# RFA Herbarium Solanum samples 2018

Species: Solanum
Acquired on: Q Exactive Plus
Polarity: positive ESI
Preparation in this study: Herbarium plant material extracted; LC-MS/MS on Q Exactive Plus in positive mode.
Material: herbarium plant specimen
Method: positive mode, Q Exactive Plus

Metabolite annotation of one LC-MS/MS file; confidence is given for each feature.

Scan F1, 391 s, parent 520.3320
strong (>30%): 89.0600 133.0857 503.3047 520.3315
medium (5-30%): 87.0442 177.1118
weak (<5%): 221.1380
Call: C22H46O12, [M+NH4]+: undecaethylene glycol or an isomer (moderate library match). OCCOCCOCCOCCOCCOCCOCCOCCOCCOCCOCCO.
Peaks:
  m/z 520.3315 precursor
  m/z 503.3047 C22H47O12+
  m/z 221.1380 C10H21O5+
  m/z 177.1118 C8H17O4+
  m/z 133.0857 C6H13O3+
  m/z 89.0600 C4H9O2+
  m/z 87.0442 C4H7O2+

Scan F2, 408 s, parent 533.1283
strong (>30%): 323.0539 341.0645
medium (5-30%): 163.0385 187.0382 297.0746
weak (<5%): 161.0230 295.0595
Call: C25H25O13+; most likely C25H24O13 as [M+H]+. No structure assigned. (p = 0.85).
Candidates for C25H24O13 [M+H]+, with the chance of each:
  O=C(C=Cc1ccc2c(c1)OC(C(=O)O)C(c1ccc(O)c(O)c1)O2)OC1CC(O)(C(=O)O)CC(O)C1O (in silico), p=16%
  not listed, p=84%
Peaks:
  m/z 341.0645 C18H13O7+
  m/z 323.0539 C18H11O6+
  m/z 297.0746 C17H13O5+
  m/z 295.0595 C17H11O5+
  m/z 187.0382 C11H7O3+
  m/z 163.0385 C9H7O3+
  m/z 161.0230 C9H5O3+

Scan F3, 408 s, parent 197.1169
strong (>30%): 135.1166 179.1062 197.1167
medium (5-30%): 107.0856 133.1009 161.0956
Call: Loliolide, C11H16O3, [M+H]+, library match (level 2). SMILES CC1(C)CC(O)CC2(C)OC(=O)C=C12.
Peaks:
  m/z 197.1167 precursor
  m/z 179.1062 C11H15O2+
  m/z 161.0956 C11H13O+
  m/z 135.1166 C10H15+
  m/z 133.1009 C10H13+
  m/z 107.0856 C8H11+

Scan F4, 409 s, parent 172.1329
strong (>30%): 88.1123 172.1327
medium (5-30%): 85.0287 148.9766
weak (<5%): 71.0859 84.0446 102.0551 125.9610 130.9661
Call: C9H18NO2+; most likely C9H17NO2 as [M+H]+. No structure assigned. (p = 0.96).
Candidates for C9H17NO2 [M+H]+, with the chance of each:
  4-oxo-N-pentylbutanamide, CCCCCNC(=O)CCC=O, p=10%
  N-(3-methylbutyl)-4-oxobutanamide, CC(C)CCNC(=O)CCC=O, p=3%
  CCC(C)CNC(=O)CCC=O (in silico), p=3%
  not listed, p=84%
Peaks:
  m/z 172.1327 precursor
  m/z 102.0551 C4H8NO2+
  m/z 88.1123 C5H14N+
  m/z 85.0287 C4H5O2+
  m/z 84.0446 C4H6NO+
  m/z 71.0859 C5H11+

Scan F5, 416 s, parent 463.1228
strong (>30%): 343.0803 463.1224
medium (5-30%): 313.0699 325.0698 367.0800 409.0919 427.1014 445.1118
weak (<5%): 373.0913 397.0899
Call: Composition C22H23O11+; not identified further. Class: Flavonoids. (p = 1.00).
Peaks:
  m/z 463.1224 precursor
  m/z 445.1118 C22H21O10+
  m/z 427.1014 C22H19O9+
  m/z 409.0919 C22H17O8+
  m/z 397.0899 C21H17O8+
  m/z 373.0913 C19H17O8+
  m/z 367.0800 C20H15O7+
  m/z 343.0803 C18H15O7+
  m/z 325.0698 C18H13O6+
  m/z 313.0699 C17H13O6+

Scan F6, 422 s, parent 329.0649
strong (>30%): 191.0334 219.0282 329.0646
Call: Composition C17H13O7+; not identified further. (p = 0.98).
Candidates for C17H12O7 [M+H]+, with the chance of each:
  O=C1CC(c2cc3c(cc2O)OCO3)c2cc3c(cc2O1)OCO3, p=18%
  COC1=C(c2ccc(O)c(O)c2)C(=O)c2cc(O)cc(O)c2C1=O, p=4%
  not listed, p=78%
Peaks:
  m/z 329.0646 precursor
  m/z 219.0282 C11H7O5+
  m/z 191.0334 C10H7O4+

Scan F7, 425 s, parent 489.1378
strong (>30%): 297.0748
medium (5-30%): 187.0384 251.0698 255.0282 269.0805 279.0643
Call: C24H25O11+; most likely C24H24O11 as [M+H]+. No structure assigned. (p = 0.70).
Peaks:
  m/z 297.0748 C17H13O5+
  m/z 279.0643 C17H11O4+
  m/z 269.0805 C16H13O4+
  m/z 251.0698 C16H11O3+
  m/z 187.0384 C11H7O3+

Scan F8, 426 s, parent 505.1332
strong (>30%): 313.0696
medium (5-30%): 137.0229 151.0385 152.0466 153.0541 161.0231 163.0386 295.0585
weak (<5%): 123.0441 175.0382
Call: C24H25O12+; most likely C24H24O12 as [M+H]+. No structure assigned. (p = 0.77).
Peaks:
  m/z 313.0696 C17H13O6+
  m/z 295.0585 C17H11O5+
  m/z 175.0382 C10H7O3+
  m/z 163.0386 C9H7O3+
  m/z 161.0231 C9H5O3+
  m/z 153.0541 C8H9O3+
  m/z 152.0466 C8H8O3+•
  m/z 151.0385 C8H7O3+
  m/z 137.0229 C7H5O3+
  m/z 123.0441 C7H7O2+

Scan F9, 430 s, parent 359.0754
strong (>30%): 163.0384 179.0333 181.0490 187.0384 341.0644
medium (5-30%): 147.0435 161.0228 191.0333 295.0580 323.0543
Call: Composition C18H15O8+; not identified further. (p = 1.00).
Peaks:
  m/z 341.0644 C18H13O7+
  m/z 323.0543 C18H11O6+
  m/z 191.0333 C10H7O4+
  m/z 187.0384 C11H7O3+
  m/z 181.0490 C9H9O4+
  m/z 179.0333 C9H7O4+
  m/z 163.0384 C9H7O3+
  m/z 161.0228 C9H5O3+
  m/z 147.0435 C9H7O2+

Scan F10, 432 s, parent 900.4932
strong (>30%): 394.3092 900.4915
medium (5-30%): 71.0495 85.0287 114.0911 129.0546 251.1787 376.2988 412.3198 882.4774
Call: C45H74NO17+; most likely C45H73NO17 as [M+H]+. No structure assigned. Class: Steroids and steroid derivatives. (p = 0.91).
Peaks:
  m/z 900.4915 precursor
  m/z 412.3198 C27H42NO2+
  m/z 394.3092 C27H40NO+
  m/z 376.2988 C27H38N+
  m/z 251.1787 C19H23+
  m/z 129.0546 C6H9O3+
  m/z 114.0911 C6H12NO+
  m/z 85.0287 C4H5O2+
  m/z 71.0495 C4H7O+

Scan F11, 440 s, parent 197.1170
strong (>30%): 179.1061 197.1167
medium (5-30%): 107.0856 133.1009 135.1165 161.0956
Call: Loliolide, C11H16O3, [M+H]+, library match (level 2). SMILES CC1(C)CC(O)CC2(C)OC(=O)C=C12.
Peaks:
  m/z 197.1167 precursor
  m/z 179.1061 C11H15O2+
  m/z 161.0956 C11H13O+
  m/z 135.1165 C10H15+
  m/z 133.1009 C10H13+
  m/z 107.0856 C8H11+

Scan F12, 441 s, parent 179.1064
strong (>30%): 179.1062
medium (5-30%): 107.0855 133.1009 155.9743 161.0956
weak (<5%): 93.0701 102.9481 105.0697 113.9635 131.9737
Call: Composition C11H15O2+; not identified further. (p = 1.00).
Candidates, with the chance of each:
  Loliolide, CC1(C)CC(O)CC2(C)OC(=O)C=C12 as [M+H-H2O]+, p=11%
  4a,7-dimethyl-6,8a-dihydro-5H-chromen-2-one, CC1=CC2OC(=O)C=CC2(C)CC1 as [M+H]+, p=4%
  not listed, p=85%
Peaks:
  m/z 179.1062 precursor
  m/z 161.0956 C11H13O+
  m/z 133.1009 C10H13+
  m/z 107.0855 C8H11+
  m/z 105.0697 C8H9+
  m/z 93.0701 C7H9+

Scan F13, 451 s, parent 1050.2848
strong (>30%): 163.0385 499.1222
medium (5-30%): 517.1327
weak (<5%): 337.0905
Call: C50H52NO24+; most likely C50H48O24 as [M+NH4]+. No structure assigned. (p = 1.00).
Peaks:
  m/z 517.1327 C25H25O12+
  m/z 499.1222 C25H23O11+
  m/z 337.0905 C16H17O8+
  m/z 163.0385 C9H7O3+

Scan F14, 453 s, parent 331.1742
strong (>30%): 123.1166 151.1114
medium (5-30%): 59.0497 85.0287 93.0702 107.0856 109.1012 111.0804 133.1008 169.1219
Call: Composition C16H27O7+; not identified further. (p = 1.00).
Peaks:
  m/z 169.1219 C10H17O2+
  m/z 151.1114 C10H15O+
  m/z 133.1008 C10H13+
  m/z 123.1166 C9H15+
  m/z 111.0804 C7H11O+
  m/z 109.1012 C8H13+
  m/z 107.0856 C8H11+
  m/z 93.0702 C7H9+
  m/z 85.0287 C4H5O2+
  m/z 59.0497 C3H7O+

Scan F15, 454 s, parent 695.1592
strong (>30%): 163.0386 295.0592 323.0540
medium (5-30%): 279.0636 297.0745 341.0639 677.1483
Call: C34H31O16+; most likely C34H30O16 as [M+H]+. No structure assigned. Class: Organooxygen compounds. (p = 0.93).
Peaks:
  m/z 677.1483 C34H29O15+
  m/z 341.0639 C18H13O7+
  m/z 323.0540 C18H11O6+
  m/z 297.0745 C17H13O5+
  m/z 295.0592 C17H11O5+
  m/z 163.0386 C9H7O3+

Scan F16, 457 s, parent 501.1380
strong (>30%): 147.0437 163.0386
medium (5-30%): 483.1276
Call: C25H25O11+; most likely C25H24O11 as [M+H]+. No structure assigned. (p = 0.97).
Candidates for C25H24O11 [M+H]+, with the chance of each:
  O=C(C=Cc1ccc(O)c(O)c1)OC1CC(O)(C(=O)O)CC(O)C1OC(=O)C=Cc1ccc(O)cc1, p=6%
  O=C(C=Cc1cccc(O)c1)OC1CC(O)(C(=O)O)CC(O)C1OC(=O)C=Cc1ccc(O)c(O)c1, p=6%
  not listed, p=88%
Peaks:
  m/z 483.1276 C25H23O10+
  m/z 163.0386 C9H7O3+
  m/z 147.0437 C9H7O2+

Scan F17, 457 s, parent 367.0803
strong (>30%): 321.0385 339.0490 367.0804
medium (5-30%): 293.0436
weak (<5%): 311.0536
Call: Composition C20H15O7+; not identified further. (p = 0.94).
Peaks:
  m/z 367.0804 precursor
  m/z 339.0490 C18H11O7+
  m/z 311.0536 C17H11O6+
  m/z 293.0436 C17H9O5+

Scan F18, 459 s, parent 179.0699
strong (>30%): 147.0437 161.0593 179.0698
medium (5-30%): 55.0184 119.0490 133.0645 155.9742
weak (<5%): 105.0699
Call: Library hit: Coniferyl aldehyde; C10H10O3; [M+H]+; COc1cc(C=CC=O)ccc1O.
Peaks:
  m/z 179.0698 precursor
  m/z 161.0593 C10H9O2+
  m/z 147.0437 C9H7O2+ coumaroyl acylium
  m/z 133.0645 C9H9O+
  m/z 119.0490 C8H7O+
  m/z 105.0699 C8H9+
  m/z 55.0184 C3H3O+

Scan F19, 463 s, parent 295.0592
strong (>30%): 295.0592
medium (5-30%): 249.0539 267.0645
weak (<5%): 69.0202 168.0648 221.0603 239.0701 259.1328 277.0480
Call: Composition C17H11O5+; not identified further. (p = 0.97).
Candidates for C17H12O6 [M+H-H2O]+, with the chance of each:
  O=C(O)C=Cc1cc(O)c2c(c1)C=Cc1cc(O)c(O)cc1O2, p=6%
  O=C(O)c1cc(-c2ccc(O)c(O)c2)c2cc(O)c(O)cc2c1, p=5%
  not listed, p=89%
Peaks:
  m/z 295.0592 precursor
  m/z 277.0480 C17H9O4+
  m/z 267.0645 C16H11O4+
  m/z 249.0539 C16H9O3+
  m/z 239.0701 C15H11O3+
  m/z 221.0603 C15H9O2+

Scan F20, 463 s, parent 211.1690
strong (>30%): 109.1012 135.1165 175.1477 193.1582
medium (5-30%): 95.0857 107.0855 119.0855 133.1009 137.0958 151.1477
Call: Composition C13H23O2+; not identified further. (p = 1.00).
Peaks:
  m/z 193.1582 C13H21O+
  m/z 175.1477 C13H19+
  m/z 151.1477 C11H19+
  m/z 137.0958 C9H13O+
  m/z 135.1165 C10H15+
  m/z 133.1009 C10H13+
  m/z 109.1012 C8H13+
  m/z 107.0855 C8H11+
  m/z 95.0857 C7H11+

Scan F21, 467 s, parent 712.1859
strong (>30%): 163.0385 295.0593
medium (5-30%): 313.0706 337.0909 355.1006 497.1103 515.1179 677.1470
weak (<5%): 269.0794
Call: C34H34NO16+; most likely C34H30O16 as [M+NH4]+. No structure assigned. (p = 0.99).
Peaks:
  m/z 677.1470 C34H29O15+
  m/z 515.1179 C25H23O12+
  m/z 355.1006 C16H19O9+
  m/z 337.0909 C16H17O8+
  m/z 313.0706 C17H13O6+
  m/z 295.0593 C17H11O5+
  m/z 269.0794 C16H13O4+
  m/z 163.0385 C9H7O3+

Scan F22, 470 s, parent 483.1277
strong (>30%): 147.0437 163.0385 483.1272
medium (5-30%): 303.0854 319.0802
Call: Composition C25H23O10+; not identified further. (p = 1.00).
Peaks:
  m/z 483.1272 precursor
  m/z 319.0802 C16H15O7+
  m/z 303.0854 C16H15O6+
  m/z 163.0385 C9H7O3+
  m/z 147.0437 C9H7O2+

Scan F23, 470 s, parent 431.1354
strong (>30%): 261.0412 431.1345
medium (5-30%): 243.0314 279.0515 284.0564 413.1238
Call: No confident match or formula.

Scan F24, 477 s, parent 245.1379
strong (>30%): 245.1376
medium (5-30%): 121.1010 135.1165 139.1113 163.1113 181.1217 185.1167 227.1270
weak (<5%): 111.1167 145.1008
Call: C12H21O5+; most likely C12H20O5 as [M+H]+. No structure assigned. (p = 0.93).
Candidates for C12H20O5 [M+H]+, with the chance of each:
  Pandangolide 1a, CC1CCCCCC(O)C(=O)C(O)CC(=O)O1, p=9%
  6-[5-(carboxymethyl)oxolan-2-yl]hexanoic acid, O=C(O)CCCCCC1CCC(CC(=O)O)O1, p=5%
  O=C(O)CCCCCCCC1OC(=O)CC1O, p=3%
  not listed, p=83%
Peaks:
  m/z 245.1376 precursor
  m/z 227.1270 C12H19O4+
  m/z 185.1167 C10H17O3+
  m/z 181.1217 C11H17O2+
  m/z 163.1113 C11H15O+
  m/z 145.1008 C11H13+
  m/z 139.1113 C9H15O+
  m/z 135.1165 C10H15+
  m/z 121.1010 C9H13+
  m/z 111.1167 C8H15+

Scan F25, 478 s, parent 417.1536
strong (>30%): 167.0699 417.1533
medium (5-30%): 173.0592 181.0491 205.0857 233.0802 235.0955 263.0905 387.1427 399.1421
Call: Composition C22H25O8+; not identified further. (p = 0.99).
Peaks:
  m/z 417.1533 precursor
  m/z 399.1421 C22H23O7+
  m/z 387.1427 C21H23O7+
  m/z 263.0905 C14H15O5+
  m/z 235.0955 C13H15O4+
  m/z 233.0802 C13H13O4+
  m/z 205.0857 C12H13O3+
  m/z 181.0491 C9H9O4+
  m/z 173.0592 C11H9O2+
  m/z 167.0699 C9H11O3+

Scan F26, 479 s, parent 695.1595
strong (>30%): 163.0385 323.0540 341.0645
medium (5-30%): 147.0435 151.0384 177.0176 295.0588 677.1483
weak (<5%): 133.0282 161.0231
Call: C34H31O16+; most likely C34H30O16 as [M+H]+. No structure assigned. (p = 0.94).
Peaks:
  m/z 677.1483 C34H29O15+
  m/z 341.0645 C18H13O7+
  m/z 323.0540 C18H11O6+
  m/z 295.0588 C17H11O5+
  m/z 177.0176 C9H5O4+
  m/z 163.0385 C9H7O3+
  m/z 161.0231 C9H5O3+
  m/z 151.0384 C8H7O3+
  m/z 147.0435 C9H7O2+
  m/z 133.0282 C8H5O2+

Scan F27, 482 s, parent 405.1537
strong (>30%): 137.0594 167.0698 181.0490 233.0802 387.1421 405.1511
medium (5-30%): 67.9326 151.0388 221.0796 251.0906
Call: C21H25O8+; most likely C21H24O8 as [M+H]+. No structure assigned. Class: Furanoid lignans. (p = 0.94).
Candidates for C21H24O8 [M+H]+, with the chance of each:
  COc1cc(C2OCC(C(=O)c3cc(OC)c(O)c(OC)c3)C2CO)ccc1O, p=46%
  not listed, p=54%
Peaks:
  m/z 405.1511 precursor
  m/z 387.1421 C21H23O7+
  m/z 251.0906 C13H15O5+
  m/z 233.0802 C13H13O4+
  m/z 221.0796 C12H13O4+
  m/z 181.0490 C9H9O4+
  m/z 167.0698 C9H11O3+
  m/z 151.0388 C8H7O3+
  m/z 137.0594 C8H9O2+

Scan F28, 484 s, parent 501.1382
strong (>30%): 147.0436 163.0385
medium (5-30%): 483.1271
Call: Composition C25H25O11+; not identified further. (p = 1.00).
Peaks:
  m/z 483.1271 C25H23O10+
  m/z 163.0385 C9H7O3+
  m/z 147.0436 C9H7O2+

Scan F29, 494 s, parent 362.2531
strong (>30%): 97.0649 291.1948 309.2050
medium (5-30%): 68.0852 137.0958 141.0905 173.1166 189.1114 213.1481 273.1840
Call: C18H36NO6+; most likely C18H32O6 as [M+NH4]+. No structure assigned. (p = 0.94).
Peaks:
  m/z 309.2050 C18H29O4+
  m/z 291.1948 C18H27O3+
  m/z 273.1840 C18H25O2+
  m/z 213.1481 C12H21O3+
  m/z 189.1114 C9H17O4+
  m/z 173.1166 C9H17O3+
  m/z 141.0905 C8H13O2+
  m/z 137.0958 C9H13O+
  m/z 97.0649 C6H9O+

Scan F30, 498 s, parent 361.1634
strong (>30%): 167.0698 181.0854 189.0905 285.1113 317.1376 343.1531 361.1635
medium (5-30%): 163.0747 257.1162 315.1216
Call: Composition C20H25O6+; not identified further. (p = 1.00).
Peaks:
  m/z 361.1635 precursor
  m/z 343.1531 C20H23O5+
  m/z 317.1376 C18H21O5+
  m/z 315.1216 C18H19O5+
  m/z 285.1113 C17H17O4+
  m/z 257.1162 C16H17O3+
  m/z 189.0905 C12H13O2+
  m/z 181.0854 C10H13O3+
  m/z 167.0698 C9H11O3+
  m/z 163.0747 C10H11O2+

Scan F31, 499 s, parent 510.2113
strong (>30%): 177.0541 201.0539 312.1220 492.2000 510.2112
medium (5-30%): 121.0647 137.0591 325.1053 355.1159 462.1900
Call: Composition C28H32NO8+; not identified further. (p = 1.00).
Peaks:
  m/z 510.2112 precursor
  m/z 492.2000 C28H30NO7+
  m/z 462.1900 C27H28NO6+
  m/z 355.1159 C20H19O6+
  m/z 325.1053 C19H17O5+
  m/z 312.1220 C18H18NO4+
  m/z 201.0539 C12H9O3+
  m/z 177.0541 C10H9O3+
  m/z 137.0591 C8H9O2+
  m/z 121.0647 C8H9O+

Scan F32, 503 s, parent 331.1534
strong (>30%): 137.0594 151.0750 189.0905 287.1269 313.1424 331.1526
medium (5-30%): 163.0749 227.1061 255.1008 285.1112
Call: Composition C19H23O5+; not identified further. (p = 1.00).
Candidates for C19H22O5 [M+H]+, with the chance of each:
  Tetrahydrosappanone A Trimethyl Ether, COc1ccc2c(c1)OCC(Cc1ccc(OC)c(OC)c1)C2O, p=8%
  COc1cc(C2Cc3cc(CCCO)cc(OC)c3O2)ccc1O (in silico), p=7%
  Fragransol B, COc1cc(C2Oc3c(OC)cc(CCO)cc3C2C)ccc1O, p=4%
  not listed, p=81%
Peaks:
  m/z 331.1526 precursor
  m/z 313.1424 C19H21O4+
  m/z 287.1269 C17H19O4+
  m/z 285.1112 C17H17O4+
  m/z 255.1008 C16H15O3+
  m/z 227.1061 C15H15O2+
  m/z 189.0905 C12H13O2+
  m/z 163.0749 C10H11O2+
  m/z 151.0750 C9H11O2+
  m/z 137.0594 C8H9O2+

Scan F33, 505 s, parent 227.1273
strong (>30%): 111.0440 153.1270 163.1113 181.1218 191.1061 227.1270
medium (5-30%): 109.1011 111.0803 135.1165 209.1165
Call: C12H19O4+; most likely C12H18O4 as [M+H]+. No structure assigned. (p = 0.84).
Peaks:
  m/z 227.1270 precursor
  m/z 209.1165 C12H17O3+
  m/z 191.1061 C12H15O2+
  m/z 181.1218 C11H17O2+
  m/z 163.1113 C11H15O+
  m/z 153.1270 C10H17O+
  m/z 135.1165 C10H15+
  m/z 111.0803 C7H11O+
  m/z 111.0440 C6H7O2+
  m/z 109.1011 C8H13+

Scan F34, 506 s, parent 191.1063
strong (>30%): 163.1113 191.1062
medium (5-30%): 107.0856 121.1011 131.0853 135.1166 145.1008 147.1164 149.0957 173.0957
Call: Composition C12H15O2+; not identified further. (p = 1.00).
Peaks:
  m/z 191.1062 precursor
  m/z 173.0957 C12H13O+
  m/z 163.1113 C11H15O+
  m/z 149.0957 C10H13O+
  m/z 147.1164 C11H15+
  m/z 145.1008 C11H13+
  m/z 135.1166 C10H15+
  m/z 131.0853 C10H11+
  m/z 121.1011 C9H13+
  m/z 107.0856 C8H11+

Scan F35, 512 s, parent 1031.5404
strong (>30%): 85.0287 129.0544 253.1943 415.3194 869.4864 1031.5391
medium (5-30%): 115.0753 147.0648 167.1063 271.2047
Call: Composition C51H83O21+; not identified further. Class: Steroids and steroid derivatives. (p = 1.00).
Candidates, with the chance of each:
  Protodioscin, CC(CCC1(O)OC2CC3C4CC=C5CC(OC6OC(CO)C(OC7OC(C)C(O)C(O)C7O)C(O)C6OC6OC(C)C(O)C(O)C6O)CCC5(C)C4CCC3(C)C2C1C)COC1OC(CO)C(O)C(O)C1O as [M+H-H2O]+, p=29%
  Pseudoprotodioscin, CC1=C(CCC(C)COC2OC(CO)C(O)C(O)C2O)OC2CC3C4CC=C5CC(OC6OC(CO)C(OC7OC(C)C(O)C(O)C7O)C(O)C6OC6OC(C)C(O)C(O)C6O)CCC5(C)C4CCC3(C)C12 as [M+H]+, p=6%
  CC(CCC1(O)OC2CC3C4CC=C5CC(OC6OC(CO)C(O)C(OC7OC(C)C(O)C(O)C7O)C6OC6OC(C)C(O)C(O)C6O)CCC5(C)C4CCC3(C)C2C1C)COC1OC(CO)C(O)C(O)C1O as [M+H-H2O]+, p=4%
  not listed, p=61%
Peaks:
  m/z 1031.5391 precursor
  m/z 869.4864 C45H73O16+
  m/z 415.3194 C27H43O3+
  m/z 271.2047 C19H27O+
  m/z 253.1943 C19H25+
  m/z 167.1063 C10H15O2+
  m/z 147.0648 C6H11O4+
  m/z 129.0544 C6H9O3+
  m/z 115.0753 C6H11O2+
  m/z 85.0287 C4H5O2+

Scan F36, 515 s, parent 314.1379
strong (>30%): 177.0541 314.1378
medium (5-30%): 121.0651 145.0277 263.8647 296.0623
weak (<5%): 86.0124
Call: Composition C18H20NO4+; not identified further. (p = 1.00).
Peaks:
  m/z 314.1378 precursor
  m/z 177.0541 C10H9O3+
  m/z 145.0277 C9H5O2+
  m/z 121.0651 C8H9O+

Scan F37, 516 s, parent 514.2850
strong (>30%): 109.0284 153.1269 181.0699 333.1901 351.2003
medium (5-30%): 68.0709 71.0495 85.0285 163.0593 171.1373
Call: C22H44NO12+; most likely C22H40O12 as [M+NH4]+. No structure assigned. Class: Fatty Acyls. (p = 0.95).
Peaks:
  m/z 351.2003 C16H31O8+
  m/z 333.1901 C16H29O7+
  m/z 181.0699 C6H13O6+
  m/z 171.1373 C10H19O2+
  m/z 163.0593 C6H11O5+
  m/z 153.1269 C10H17O+
  m/z 109.0284 C6H5O2+
  m/z 85.0285 C4H5O2+
  m/z 71.0495 C4H7O+

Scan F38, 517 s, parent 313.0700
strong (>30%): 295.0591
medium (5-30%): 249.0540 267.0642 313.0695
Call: C17H13O6+; most likely C17H12O6 as [M+H]+. No structure assigned. (p = 0.93).
Candidates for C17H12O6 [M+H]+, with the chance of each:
  O=Cc1cc(-c2ccc(O)c(O)c2)c2cc(O)c(O)cc2c1O, p=26%
  O=C1OC(c2ccc(O)c(O)c2)=CC1=Cc1ccc(O)c(O)c1, p=11%
  O=C(O)C=Cc1cc(O)c2c(c1)C=Cc1cc(O)c(O)cc1O2, p=11%
  5-[bis(3,4-dihydroxyphenyl)methylidene]furan-2-one, O=C1C=CC(=C(c2ccc(O)c(O)c2)c2ccc(O)c(O)c2)O1, p=8%
  Involutone, O=C1C=C(c2ccc(O)c(O)c2)C(=O)C1(O)c1ccc(O)cc1, p=5%
  not listed, p=39%
Peaks:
  m/z 313.0695 precursor
  m/z 295.0591 C17H11O5+
  m/z 267.0642 C16H11O4+
  m/z 249.0540 C16H9O3+
